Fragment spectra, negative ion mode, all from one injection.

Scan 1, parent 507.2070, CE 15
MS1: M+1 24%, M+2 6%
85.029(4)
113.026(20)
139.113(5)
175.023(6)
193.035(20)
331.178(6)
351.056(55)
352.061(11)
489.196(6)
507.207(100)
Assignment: Likely formula C22H36O13 ([M-H]-, ion C22H35O13-). Retention 372 s.

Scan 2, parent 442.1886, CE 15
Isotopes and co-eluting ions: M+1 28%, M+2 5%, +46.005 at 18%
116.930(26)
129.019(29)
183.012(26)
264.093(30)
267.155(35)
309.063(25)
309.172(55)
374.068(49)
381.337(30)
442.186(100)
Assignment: Unassigned. Retention 401 s.

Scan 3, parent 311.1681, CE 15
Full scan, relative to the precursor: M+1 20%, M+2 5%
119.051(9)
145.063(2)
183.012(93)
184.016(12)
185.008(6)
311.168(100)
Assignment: Fragments: 183.012 C8H7O3S-, 119.051 C8H7O-. Likely formula C17H28O3S ([M-H]-, ion C17H27O3S-). Retention 429 s.
Structure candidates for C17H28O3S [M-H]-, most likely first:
0.13 4-undecan-3-ylbenzenesulfonic acid, CCCCCCCCC(CC)c1ccc(S(=O)(=O)O)cc1
0.11 4-undecan-6-ylbenzenesulfonic acid, CCCCCC(CCCCC)c1ccc(S(=O)(=O)O)cc1
0.07 C11-LAS, CCCCCCC(CCCC)c1ccc(S(=O)(=O)O)cc1
0.07 4-undecan-2-ylbenzenesulfonic acid, CCCCCCCCCC(C)c1ccc(S(=O)(=O)O)cc1
0.62 not listed

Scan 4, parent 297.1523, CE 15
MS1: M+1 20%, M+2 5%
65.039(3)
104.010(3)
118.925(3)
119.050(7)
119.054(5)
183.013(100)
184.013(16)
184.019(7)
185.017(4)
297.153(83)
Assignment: Likely formula C16H26O3S ([M-H]-, ion C16H25O3S-). Class: Benzene and substituted derivatives. Retention 734 s.
Structure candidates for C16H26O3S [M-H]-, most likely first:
0.18 4-decan-3-ylbenzenesulfonic acid, CCCCCCCC(CC)c1ccc(S(=O)(=O)O)cc1
0.07 4-decan-2-ylbenzenesulfonic acid, CCCCCCCCC(C)c1ccc(S(=O)(=O)O)cc1
0.05 4-decylbenzenesulfonic acid, CCCCCCCCCCc1ccc(S(=O)(=O)O)cc1
0.04 4-decan-5-ylbenzenesulfonic acid, CCCCCC(CCCC)c1ccc(S(=O)(=O)O)cc1
0.04 C10-LAS, CCCCCCC(CCC)c1ccc(S(=O)(=O)O)cc1
0.62 not listed

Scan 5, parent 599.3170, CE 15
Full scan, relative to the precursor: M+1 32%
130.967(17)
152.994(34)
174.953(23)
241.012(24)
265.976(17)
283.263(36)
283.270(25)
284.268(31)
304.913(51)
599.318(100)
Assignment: Main product ions: 283.263 C18H35O2-, 241.012 C6H10O8P-. Level 3: LPI 18:0 | C27H53O12P | [M-H]-. The spectrum gives chain length, not branching or attachment site. Retention 807 s.

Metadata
Instrument: Waters SYNAPT G2-S
